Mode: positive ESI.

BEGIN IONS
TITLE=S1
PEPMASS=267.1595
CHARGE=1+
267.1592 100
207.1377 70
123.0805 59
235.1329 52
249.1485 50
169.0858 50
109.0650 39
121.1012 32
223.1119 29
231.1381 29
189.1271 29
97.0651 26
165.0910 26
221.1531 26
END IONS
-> Ion formula C15H23O4+; adduct and structure open. It comes off at 6.5 min.
Peak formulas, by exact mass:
m/z 97.0651 C6H9O+
m/z 109.0650 C7H9O+
m/z 165.0910 C10H13O2+
m/z 169.0858 C9H13O3+
m/z 189.1271 C13H17O+
m/z 207.1377 C13H19O2+
m/z 221.1531 C14H21O2+
m/z 231.1381 C15H19O2+
m/z 235.1329 C14H19O3+
m/z 249.1485 C15H21O3+
m/z 267.1592 precursor

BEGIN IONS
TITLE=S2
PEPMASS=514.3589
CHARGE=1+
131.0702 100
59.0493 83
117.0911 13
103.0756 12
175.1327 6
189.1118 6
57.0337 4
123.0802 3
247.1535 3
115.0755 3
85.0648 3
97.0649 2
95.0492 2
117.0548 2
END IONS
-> Likely formula C24H48O10 ([M+NH4]+, ion C24H52NO10+). It comes off at 6.5 min.
Chance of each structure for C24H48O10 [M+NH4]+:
CC(O)COC(C)COC(C)COC(C)COC(C)COC(C)COC(C)COC(C)C(=O)O (in silico), p=0.16
CC(O)COC(C)COC(C)COC(C)C(=O)OC(C)COC(C)COC(C)COC(C)CO, p=0.08
CC(O)COC(C)COC(C)COC(C)COC(C)COC(C)COC(C)COCCC(=O)O, p=0.04
none of these, p=0.72
Peak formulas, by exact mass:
m/z 57.0337 C3H5O+
m/z 59.0493 C3H7O+
m/z 103.0756 C5H11O2+
m/z 117.0911 C6H13O2+
m/z 131.0702 C6H11O3+
m/z 175.1327 C9H19O3+
m/z 189.1118 C9H17O4+

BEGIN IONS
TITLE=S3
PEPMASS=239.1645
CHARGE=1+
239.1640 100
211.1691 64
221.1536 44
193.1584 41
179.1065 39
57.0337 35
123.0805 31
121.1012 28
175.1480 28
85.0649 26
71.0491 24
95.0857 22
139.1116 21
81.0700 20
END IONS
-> Ion formula C14H23O3+; adduct and structure open. It comes off at 6.5 min.
Peak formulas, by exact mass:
m/z 57.0337 C3H5O+
m/z 71.0491 C4H7O+
m/z 81.0700 C6H9+
m/z 85.0649 C5H9O+
m/z 95.0857 C7H11+
m/z 139.1116 C9H15O+
m/z 175.1480 C13H19+
m/z 179.1065 C11H15O2+
m/z 193.1584 C13H21O+
m/z 211.1691 C13H23O2+
m/z 221.1536 C14H21O2+
m/z 239.1640 precursor

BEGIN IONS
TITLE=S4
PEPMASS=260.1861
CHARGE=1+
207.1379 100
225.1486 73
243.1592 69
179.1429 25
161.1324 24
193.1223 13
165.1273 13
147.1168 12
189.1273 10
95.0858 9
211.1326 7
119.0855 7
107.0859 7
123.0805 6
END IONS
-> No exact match. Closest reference: Nephrosteranic acid, CCCCCCCCCCCC1OC(=O)C(C)C1C(=O)O ([M+NH4]+ 316.2482), shifted by -56.0626 (-C4H8). Formula C13H22O4, [M+NH4]+. The scaffold is a hypothesis. It comes off at 6.5 min.
Peak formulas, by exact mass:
m/z 95.0858 C7H11+
m/z 107.0859 C8H11+
m/z 119.0855 C9H11+
m/z 147.1168 C11H15+
m/z 161.1324 C12H17+
m/z 179.1429 C12H19O+
m/z 189.1273 C13H17O+
m/z 193.1223 C12H17O2+
m/z 207.1379 C13H19O2+
m/z 225.1486 C13H21O3+
m/z 243.1592 C13H23O4+

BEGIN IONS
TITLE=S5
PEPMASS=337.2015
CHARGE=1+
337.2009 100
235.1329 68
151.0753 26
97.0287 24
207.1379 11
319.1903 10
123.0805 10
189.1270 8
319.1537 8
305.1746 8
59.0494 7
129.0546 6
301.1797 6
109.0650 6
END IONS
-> Ion formula C19H29O5+; adduct and structure open. It comes off at 6.5 min.
Peak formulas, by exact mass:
m/z 59.0494 C3H7O+
m/z 97.0287 C5H5O2+
m/z 109.0650 C7H9O+
m/z 129.0546 C6H9O3+
m/z 151.0753 C9H11O2+
m/z 189.1270 C13H17O+
m/z 207.1379 C13H19O2+
m/z 235.1329 C14H19O3+
m/z 301.1797 C19H25O3+
m/z 305.1746 C18H25O4+
m/z 319.1903 C19H27O4+
m/z 337.2009 precursor

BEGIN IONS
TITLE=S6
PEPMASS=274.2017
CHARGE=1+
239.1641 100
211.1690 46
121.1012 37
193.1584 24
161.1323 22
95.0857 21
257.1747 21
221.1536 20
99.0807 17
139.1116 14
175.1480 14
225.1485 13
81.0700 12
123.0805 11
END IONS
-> Ion formula C14H28NO4+; adduct and structure open. It comes off at 6.6 min.
Peak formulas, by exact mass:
m/z 81.0700 C6H9+
m/z 95.0857 C7H11+
m/z 99.0807 C6H11O+
m/z 139.1116 C9H15O+
m/z 161.1323 C12H17+
m/z 175.1480 C13H19+
m/z 193.1584 C13H21O+
m/z 211.1690 C13H23O2+
m/z 221.1536 C14H21O2+
m/z 225.1485 C13H21O3+
m/z 239.1641 C14H23O3+
m/z 257.1747 C14H25O4+

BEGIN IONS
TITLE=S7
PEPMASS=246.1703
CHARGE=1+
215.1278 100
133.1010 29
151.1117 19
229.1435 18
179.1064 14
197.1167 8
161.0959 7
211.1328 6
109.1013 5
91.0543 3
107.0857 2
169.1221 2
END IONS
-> Ion formula C12H24NO4+; adduct and structure open. It comes off at 6.6 min.
Peak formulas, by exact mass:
m/z 109.1013 C8H13+
m/z 133.1010 C10H13+
m/z 151.1117 C10H15O+
m/z 161.0959 C11H13O+
m/z 179.1064 C11H15O2+
m/z 197.1167 C11H17O3+
m/z 211.1328 C12H19O3+
m/z 215.1278 C11H19O4+
m/z 229.1435 C12H21O4+

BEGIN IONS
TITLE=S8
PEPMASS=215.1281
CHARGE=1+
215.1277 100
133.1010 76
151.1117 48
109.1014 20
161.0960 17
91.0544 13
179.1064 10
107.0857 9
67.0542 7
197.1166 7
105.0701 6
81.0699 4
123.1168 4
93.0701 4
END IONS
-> Ion formula C11H19O4+; adduct and structure open. It comes off at 6.6 min.
Peak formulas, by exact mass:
m/z 67.0542 C5H7+
m/z 81.0699 C6H9+
m/z 91.0544 C7H7+
m/z 93.0701 C7H9+
m/z 105.0701 C8H9+
m/z 107.0857 C8H11+
m/z 109.1014 C8H13+
m/z 123.1168 C9H15+
m/z 133.1010 C10H13+
m/z 151.1117 C10H15O+
m/z 161.0960 C11H13O+
m/z 179.1064 C11H15O2+
m/z 197.1166 C11H17O3+
m/z 215.1277 precursor

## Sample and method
Source given for the study: environmental samples
Acquired on: Q Exactive
Run details: material: surface seawater dissolved organic matter; method: positive mode, MS2 DDA, Q Exactive; setting: pier surface seawater; extract: solid phase extraction (PPL)
Project: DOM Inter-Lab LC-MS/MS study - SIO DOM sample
Keywords: DOM, LC-MS/MS, Inter-Lab comparison
